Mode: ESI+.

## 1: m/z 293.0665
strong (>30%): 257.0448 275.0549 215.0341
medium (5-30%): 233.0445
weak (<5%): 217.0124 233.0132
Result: C14H13O7+; most likely C14H12O7 as [M+H]+. No structure assigned. Confidence 0.99. It comes off at 2.5 min.
Candidates for C14H12O7 [M+H]+, with the chance of each: CC(=O)CC(O)c1coc2cc(O)cc(C(=O)O)c2c1=O: 0.17; not listed: 0.83
Peak formulas, by exact mass: 215.0341 C12H7O4+ loss of C2H6O3; 233.0445 C12H9O5+ loss of C2H4O2; 257.0448 C14H9O5+ loss of 2 H2O; 275.0549 C14H11O6+ loss of H2O

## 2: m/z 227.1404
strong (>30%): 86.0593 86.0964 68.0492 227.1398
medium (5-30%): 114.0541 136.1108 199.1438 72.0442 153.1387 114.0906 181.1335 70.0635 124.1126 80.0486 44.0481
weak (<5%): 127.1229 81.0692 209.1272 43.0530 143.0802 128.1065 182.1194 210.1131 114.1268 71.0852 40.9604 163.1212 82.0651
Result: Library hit: cyclo(L-Leu-L-4-Hyp); C11H18N2O3; [M+H]+; CC(C)CC1NC(=O)C2CC(O)CN2C1=O. Stereochemistry is not determined. Belongs to Organic acids and derivatives / Carboxylic acids and derivatives. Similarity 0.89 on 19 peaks. It comes off at 2.5 min.
Peak formulas, by exact mass: 43.0530 C3H7+ loss of C8H12N2O3; 68.0492 C4H6N+ loss of C7H13NO3; 72.0442 C3H6NO+ loss of C8H13NO2; 80.0486 C5H6N+ loss of C6H13NO3; 81.0692 C6H9+ loss of C5H10N2O3; 82.0651 C5H8N+ loss of C6H11NO3; 86.0593 C4H8NO+ loss of C7H11NO2; 86.0964 C5H12N+ loss of C6H7NO3; 114.0541 C5H8NO2+ loss of C6H11NO; 114.0906 C6H12NO+ loss of C5H7NO2; 124.1126 C8H14N+ loss of C3H5NO3; 128.1065 C7H14NO+ loss of C4H5NO2; 136.1108 C9H14N+ loss of C2H5NO3; 143.0802 C6H11N2O2+ loss of C5H8O; 153.1387 C9H17N2+ loss of C2H2O3; 181.1335 C10H17N2O+ loss of CH2O2; 199.1438 C10H19N2O2+ loss of CO; 227.1398 precursor

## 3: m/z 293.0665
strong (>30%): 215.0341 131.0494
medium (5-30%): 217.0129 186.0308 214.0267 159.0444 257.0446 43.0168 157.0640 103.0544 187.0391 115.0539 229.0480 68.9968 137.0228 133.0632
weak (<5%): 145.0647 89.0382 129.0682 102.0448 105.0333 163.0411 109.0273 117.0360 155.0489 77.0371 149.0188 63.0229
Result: C14H13O7+; most likely C14H12O7 as [M+H]+. No structure assigned. Confidence 0.94. It comes off at 2.5 min.
Candidates for C14H12O7 [M+H]+, with the chance of each: CC(=O)CC(O)c1coc2cc(O)cc(C(=O)O)c2c1=O: 0.23; 3,4,5-triacetylphthalic acid, CC(=O)c1cc(C(=O)O)c(C(=O)O)c(C(C)=O)c1C(C)=O: 0.03; not listed: 0.74
Peak formulas, by exact mass: 43.0168 C2H3O+; 68.9968 C3HO2+; 103.0544 C8H7+ loss of C6H6O7; 115.0539 C9H7+ loss of C5H6O7; 131.0494 C9H7O+ loss of C5H6O6; 137.0228 C7H5O3+ loss of C7H8O4; 145.0647 C10H9O+ loss of C4H4O6; 157.0640 C11H9O+ loss of C3H4O6; 159.0444 C10H7O2+ loss of C4H6O5; 186.0308 C11H6O3+•; 187.0391 C11H7O3+ loss of C3H6O4; 215.0341 C12H7O4+ loss of C2H6O3; 229.0480 C13H9O4+ loss of CH2O2 + H2O; 257.0446 C14H9O5+ loss of 2 H2O

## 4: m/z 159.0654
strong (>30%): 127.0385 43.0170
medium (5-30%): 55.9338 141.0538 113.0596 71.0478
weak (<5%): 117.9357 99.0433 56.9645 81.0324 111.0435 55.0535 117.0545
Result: Ion formula C7H11O4+; adduct and structure open. Confidence 1.00. It comes off at 2.5 min.
Peak formulas, by exact mass: 43.0170 C2H3O+ loss of C5H8O3; 99.0433 C5H7O2+ loss of C2H4O2; 113.0596 C6H9O2+ loss of CH2O2; 127.0385 C6H7O3+ loss of CH4O; 141.0538 C7H9O3+ loss of H2O

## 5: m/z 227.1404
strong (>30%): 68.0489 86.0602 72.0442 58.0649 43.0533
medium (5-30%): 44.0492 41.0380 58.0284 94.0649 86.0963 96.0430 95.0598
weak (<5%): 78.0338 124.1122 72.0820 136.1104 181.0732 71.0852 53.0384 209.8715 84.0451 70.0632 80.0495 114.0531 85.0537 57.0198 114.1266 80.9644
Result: C11H19N2O3+; most likely C11H18N2O3 as [M+H]+. No structure assigned. Likely class: Carboxylic acids and derivatives. Confidence 0.95. It comes off at 2.5 min.
Candidates for C11H18N2O3 [M+H]+, with the chance of each: cyclo(L-Leu-L-4-Hyp), CC(C)CC1NC(=O)C2CC(O)CN2C1=O: 0.36; CC(C)CC1NC(=O)C2C(O)CCN2C1=O: 0.06; CC(C)CC1N=C(O)C2CCC(O)N2C1=O: 0.06; not listed: 0.52
Peak formulas, by exact mass: 41.0380 C3H5+ loss of C8H14N2O3; 43.0533 C3H7+ loss of C8H12N2O3; 44.0492 C2H6N+ loss of C9H13NO3; 58.0284 C2H4NO+ loss of C9H15NO2; 58.0649 C3H8N+ loss of C8H11NO3; 68.0489 C4H6N+ loss of C7H13NO3; 72.0442 C3H6NO+ loss of C8H13NO2; 78.0338 C5H4N+ loss of C6H15NO3; 86.0602 C4H8NO+ loss of C7H11NO2; 86.0963 C5H12N+ loss of C6H7NO3; 94.0649 C6H8N+ loss of C5H11NO3; 95.0598 C5H7N2+ loss of C6H12O3; 96.0430 C5H6NO+ loss of C6H13NO2; 124.1122 C8H14N+ loss of C3H5NO3

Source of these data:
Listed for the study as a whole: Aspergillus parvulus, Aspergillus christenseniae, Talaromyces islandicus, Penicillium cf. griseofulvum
Instrument: 6545 Q-TOF LC/MS
Study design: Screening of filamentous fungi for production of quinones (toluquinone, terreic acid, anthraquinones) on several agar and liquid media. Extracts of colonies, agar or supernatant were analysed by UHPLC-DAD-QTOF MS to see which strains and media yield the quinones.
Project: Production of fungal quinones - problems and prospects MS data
